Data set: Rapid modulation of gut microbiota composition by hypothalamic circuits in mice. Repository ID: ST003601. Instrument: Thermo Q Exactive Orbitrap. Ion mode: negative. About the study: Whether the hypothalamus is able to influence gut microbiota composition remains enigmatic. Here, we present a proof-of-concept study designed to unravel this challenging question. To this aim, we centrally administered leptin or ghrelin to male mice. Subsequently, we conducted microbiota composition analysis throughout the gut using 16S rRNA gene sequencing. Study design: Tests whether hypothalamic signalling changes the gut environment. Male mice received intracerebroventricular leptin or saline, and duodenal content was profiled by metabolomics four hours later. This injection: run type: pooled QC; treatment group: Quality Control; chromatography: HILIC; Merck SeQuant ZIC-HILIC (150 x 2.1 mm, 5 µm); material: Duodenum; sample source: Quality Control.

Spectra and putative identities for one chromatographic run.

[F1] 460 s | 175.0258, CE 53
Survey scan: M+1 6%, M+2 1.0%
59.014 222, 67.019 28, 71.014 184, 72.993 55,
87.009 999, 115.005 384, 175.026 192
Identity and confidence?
Ion formula C6H7O6-; adduct and structure open.
Peaks:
175.026 = precursor
87.009 = C3H3O3-
72.993 = C2HO3-
71.014 = C3H3O2-
59.014 = C2H3O2-

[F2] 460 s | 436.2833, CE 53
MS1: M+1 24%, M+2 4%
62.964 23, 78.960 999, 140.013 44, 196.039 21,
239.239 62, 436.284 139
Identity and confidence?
Ion C21H43NO6P-, likely [M-H]- of C21H44NO6P; structure open.
Peaks:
436.284 = precursor
239.239 = C16H31O-
78.960 = O3P-

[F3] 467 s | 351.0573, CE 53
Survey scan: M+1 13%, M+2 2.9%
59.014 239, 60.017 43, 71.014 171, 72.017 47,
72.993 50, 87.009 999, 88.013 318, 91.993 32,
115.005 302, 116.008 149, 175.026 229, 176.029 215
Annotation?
Ion formula C12H15O12-; adduct and structure open.
Peaks:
175.026 = C6H7O6-
87.009 = C3H3O3-
72.993 = C2HO3-
71.014 = C3H3O2-
59.014 = C2H3O2-

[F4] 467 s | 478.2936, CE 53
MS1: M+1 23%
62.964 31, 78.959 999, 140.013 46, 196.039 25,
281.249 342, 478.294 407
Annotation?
Level 3: LPE 18:1 | C23H46NO7P | [M-H]-.
Peaks:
478.294 = precursor
281.249 = C18H33O2-
78.959 = O3P-

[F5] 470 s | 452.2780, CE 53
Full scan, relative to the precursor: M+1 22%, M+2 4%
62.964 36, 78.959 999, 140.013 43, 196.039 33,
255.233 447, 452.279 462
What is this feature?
[M-H]- of LPE 16:0, C21H44NO7P (rule-based lipid annotation).
Peaks:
452.279 = precursor
255.233 = C16H31O2-
78.959 = O3P-

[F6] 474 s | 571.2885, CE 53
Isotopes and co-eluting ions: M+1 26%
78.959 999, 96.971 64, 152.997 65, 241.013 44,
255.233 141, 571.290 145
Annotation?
lysophosphatidylinositol; LPI 16:0; C25H49O12P; [M-H]-.
Peaks:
571.290 = precursor
255.233 = C16H31O2-
241.013 = C6H10O8P-
152.997 = C3H6O5P-
96.971 = H2O4P-
78.959 = O3P-

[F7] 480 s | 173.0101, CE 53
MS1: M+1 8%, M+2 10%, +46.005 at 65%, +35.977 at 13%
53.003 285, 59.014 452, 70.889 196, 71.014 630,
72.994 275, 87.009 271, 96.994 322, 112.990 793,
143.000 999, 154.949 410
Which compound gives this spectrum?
Ion formula C6H5O6-; adduct and structure open.
Peaks:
143.000 = C5H3O5-
87.009 = C3H3O3-
72.994 = C2HO3-
71.014 = C3H3O2-
59.014 = C2H3O2-
53.003 = C3HO-

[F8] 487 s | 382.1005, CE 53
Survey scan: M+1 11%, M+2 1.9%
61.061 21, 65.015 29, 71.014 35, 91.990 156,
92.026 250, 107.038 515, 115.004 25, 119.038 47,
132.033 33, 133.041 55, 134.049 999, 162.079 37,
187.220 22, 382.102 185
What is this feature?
Ion formula C14H16N5O8-; adduct and structure open. Class: Purine nucleosides.
Peaks:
382.102 = precursor
134.049 = C7H6N2O-•
133.041 = C7H5N2O-
107.038 = C6H5NO-•
92.026 = C4H2N3-
Candidates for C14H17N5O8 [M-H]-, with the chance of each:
0.37 S-N6-succinyladenosine, O=C(O)CC(Nc1ncnc2c1ncn2C1OC(CO)C(O)C1O)C(=O)O
0.63 none of these

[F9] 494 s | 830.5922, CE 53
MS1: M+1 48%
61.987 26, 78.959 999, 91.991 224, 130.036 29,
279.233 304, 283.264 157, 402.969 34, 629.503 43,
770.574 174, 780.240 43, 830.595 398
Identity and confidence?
[M+HCOO]- of PC 18:0_18:2, C44H84NO8P (rule-based lipid annotation). Double-bond positions are not determined.
Peaks:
830.595 = precursor
283.264 = C18H35O2-
279.233 = C18H31O2-
78.959 = O3P-

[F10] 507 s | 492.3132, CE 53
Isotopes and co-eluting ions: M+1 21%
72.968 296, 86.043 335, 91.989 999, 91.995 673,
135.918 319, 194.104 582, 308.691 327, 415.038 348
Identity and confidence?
Unknown.

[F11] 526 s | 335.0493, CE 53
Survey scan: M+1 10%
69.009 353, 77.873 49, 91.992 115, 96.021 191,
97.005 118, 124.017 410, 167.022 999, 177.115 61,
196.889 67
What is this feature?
Ion formula C10H7N8O6-; adduct and structure open.
Peaks:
97.005 = C3HN2O2-
69.009 = C2HN2O-

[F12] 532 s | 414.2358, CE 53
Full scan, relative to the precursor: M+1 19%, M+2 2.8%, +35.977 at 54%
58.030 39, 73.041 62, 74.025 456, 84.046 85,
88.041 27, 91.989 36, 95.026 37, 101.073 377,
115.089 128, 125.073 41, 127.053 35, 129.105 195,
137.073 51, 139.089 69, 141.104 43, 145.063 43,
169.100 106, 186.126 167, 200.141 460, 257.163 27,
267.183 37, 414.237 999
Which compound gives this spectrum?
Ion C18H32N5O6-, likely [M-H]- of C18H33N5O6; structure open. Class: Polypeptides.
Peaks:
414.237 = precursor
257.163 = C11H21N4O3-
200.141 = C9H18N3O2-
186.126 = C8H16N3O2-
141.104 = C7H13N2O-
95.026 = C4H3N2O-
88.041 = C3H6NO2-
84.046 = C4H6NO-
74.025 = C2H4NO2-
73.041 = C2H5N2O-
58.030 = C2H4NO-
Candidates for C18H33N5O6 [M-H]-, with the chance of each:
0.15 CCC(C)C(N)C(=O)NCC(=O)NC(C(=O)NC(C)C(=O)NCC(=O)O)C(C)C
0.07 CC(NC(=O)C(N)C(C)C)C(=O)NC(C(=O)NC(C)C(=O)NCC(=O)O)C(C)C
0.03 CC(C)CC(N)C(=O)NCC(=O)NC(C(=O)NC(C)C(=O)NCC(=O)O)C(C)C (in silico)
0.75 none of these

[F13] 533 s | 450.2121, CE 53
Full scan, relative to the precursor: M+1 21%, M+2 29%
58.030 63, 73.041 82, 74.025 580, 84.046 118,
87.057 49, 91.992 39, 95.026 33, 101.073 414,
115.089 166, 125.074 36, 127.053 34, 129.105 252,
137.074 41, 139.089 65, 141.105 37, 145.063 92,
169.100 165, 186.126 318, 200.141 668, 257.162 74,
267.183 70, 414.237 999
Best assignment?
Ion C18H33ClN5O6-, likely [M+Cl]- of C18H33N5O6; structure open. Class: Polypeptides.
Peaks:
414.237 = C18H32N5O6-
267.183 = C13H23N4O2-
257.162 = C11H21N4O3-
200.141 = C9H18N3O2-
186.126 = C8H16N3O2-
137.074 = C6H14ClO-
101.073 = C4H9N2O-
87.057 = C3H7N2O-
84.046 = C4H6NO-
74.025 = C2H4NO2-
73.041 = C2H5N2O-
58.030 = C2H4NO-
Candidates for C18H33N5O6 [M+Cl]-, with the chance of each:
0.10 CCC(C)C(N)C(=O)NCC(=O)NC(C(=O)NC(C)C(=O)NCC(=O)O)C(C)C
0.08 CC(C)CC(N)C(=O)NCC(=O)NC(C(=O)NC(C)C(=O)NCC(=O)O)C(C)C (in silico)
0.82 none of these

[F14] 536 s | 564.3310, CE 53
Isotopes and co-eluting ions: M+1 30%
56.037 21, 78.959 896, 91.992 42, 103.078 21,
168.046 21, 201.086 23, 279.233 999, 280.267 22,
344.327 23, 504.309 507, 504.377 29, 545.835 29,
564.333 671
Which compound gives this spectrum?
Level 3: LPC 18:2 | C26H50NO7P | [M+HCOO]-.
Peaks:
564.333 = precursor
504.309 = C25H47NO7P-
279.233 = C18H31O2-
78.959 = O3P-

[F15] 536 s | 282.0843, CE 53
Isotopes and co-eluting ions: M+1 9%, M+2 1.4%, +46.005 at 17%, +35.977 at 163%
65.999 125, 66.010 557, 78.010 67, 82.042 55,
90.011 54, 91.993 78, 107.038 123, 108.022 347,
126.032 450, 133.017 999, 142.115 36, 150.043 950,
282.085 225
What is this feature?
C10H13N5O5, seen as [M-H]-. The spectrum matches Guanosine, C1(O)C(O)C(CO)OC1n1cnc2c(=O)nc(N)[nH]c21 (MSI level 2).
Peaks:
282.085 = precursor
150.043 = C7H6N2O2-•
126.032 = C6H6O3-•
108.022 = C6H4O2-•
107.038 = C6H5NO-•
90.011 = C4N3-
82.042 = C3H4N3-
78.010 = C3N3-
65.999 = C3NO-

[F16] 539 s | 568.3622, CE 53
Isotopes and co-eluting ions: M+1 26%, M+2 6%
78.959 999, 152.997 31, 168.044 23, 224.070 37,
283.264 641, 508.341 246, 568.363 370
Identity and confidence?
LPC 18:0, C26H54NO7P, [M+HCOO]-; lysophosphatidylcholine by its class-specific fragments.
Peaks:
568.363 = precursor
508.341 = C25H51NO7P-
283.264 = C18H35O2-
78.959 = O3P-

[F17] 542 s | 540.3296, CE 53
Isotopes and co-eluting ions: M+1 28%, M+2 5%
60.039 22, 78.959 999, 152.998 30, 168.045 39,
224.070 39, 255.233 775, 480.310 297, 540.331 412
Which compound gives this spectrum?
lysophosphatidylcholine; LPC 16:0; C24H50NO7P; [M+HCOO]-.
Peaks:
540.331 = precursor
480.310 = C23H47NO7P-
255.233 = C16H31O2-
78.959 = O3P-

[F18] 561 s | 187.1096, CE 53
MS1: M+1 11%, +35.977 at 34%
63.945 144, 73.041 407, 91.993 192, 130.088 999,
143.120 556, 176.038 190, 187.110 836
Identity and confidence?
Ion C8H15N2O3-, likely [M-H]- of C8H16N2O3; structure open.
Peaks:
187.110 = precursor
130.088 = C6H12NO2-
73.041 = C2H5N2O-
Candidates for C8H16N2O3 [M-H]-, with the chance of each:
0.26 Gly-Leu, CC(C)CC(NC(=O)CN)C(=O)O
0.74 none of these

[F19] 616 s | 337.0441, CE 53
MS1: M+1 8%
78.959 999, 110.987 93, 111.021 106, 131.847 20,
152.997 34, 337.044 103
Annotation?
Ion C10H14N2O9P-, likely [M-H]- of C10H15N2O9P; structure open.
Peaks:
337.044 = precursor
111.021 = C2H8O3P-
78.959 = O3P-
Candidates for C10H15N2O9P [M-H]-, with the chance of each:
0.48 COP(=O)(O)OCC1OC(n2ccc(=O)[nH]c2=O)C(O)C1O
0.03 COP(=O)(O)OC1C(CO)OC(n2ccc(=O)[nH]c2=O)C1O
0.49 none of these

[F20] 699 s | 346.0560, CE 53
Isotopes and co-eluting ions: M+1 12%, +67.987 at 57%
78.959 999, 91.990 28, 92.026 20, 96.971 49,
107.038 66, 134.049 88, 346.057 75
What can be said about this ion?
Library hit: adenosine 5'-monophosphate; C10H14N5O7P; [M-H]-; Nc1ncnc2c1ncn2C1OC(COP(=O)(O)O)C(O)C1O. Class: Nucleosides, nucleotides, and analogues > Purine nucleotides.
Peaks:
346.057 = precursor
78.959 = O3P- metaphosphate

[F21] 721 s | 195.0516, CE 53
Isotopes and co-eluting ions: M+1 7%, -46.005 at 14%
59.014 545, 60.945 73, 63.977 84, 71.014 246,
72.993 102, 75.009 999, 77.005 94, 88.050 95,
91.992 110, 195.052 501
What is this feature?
Ion formula C6H11O7-; adduct and structure open.
Peaks:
195.052 = precursor
75.009 = C2H3O3-
72.993 = C2HO3-
71.014 = C3H3O2-
59.014 = C2H3O2-

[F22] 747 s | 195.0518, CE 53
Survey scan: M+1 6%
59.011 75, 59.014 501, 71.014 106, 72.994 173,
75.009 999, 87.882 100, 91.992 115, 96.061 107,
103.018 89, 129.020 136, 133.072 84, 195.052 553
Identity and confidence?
Ion formula C6H11O7-; adduct and structure open.
Peaks:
195.052 = precursor
129.020 = C5H5O4-
75.009 = C2H3O3-
72.994 = C2HO3-
71.014 = C3H3O2-
59.014 = C2H3O2-

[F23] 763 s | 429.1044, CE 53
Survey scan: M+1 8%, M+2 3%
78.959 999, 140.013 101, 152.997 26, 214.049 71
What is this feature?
Ion formula C10H27N2O12P2-; adduct and structure open.
Peaks:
214.049 = C5H13NO6P-
78.959 = O3P-
Candidates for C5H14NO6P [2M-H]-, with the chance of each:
0.30 glycerol-3-phosphoethanolamine, NCCOP(=O)(O)OCC(O)CO
0.70 none of these

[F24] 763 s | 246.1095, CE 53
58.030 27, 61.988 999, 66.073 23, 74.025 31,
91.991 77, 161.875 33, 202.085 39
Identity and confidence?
Ion formula C9H16N3O5-; adduct and structure open.

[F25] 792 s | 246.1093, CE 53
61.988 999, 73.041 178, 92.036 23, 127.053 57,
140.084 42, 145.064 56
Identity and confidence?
Ion formula C9H16N3O5-; adduct and structure open.
Peaks:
73.041 = C2H5N2O-
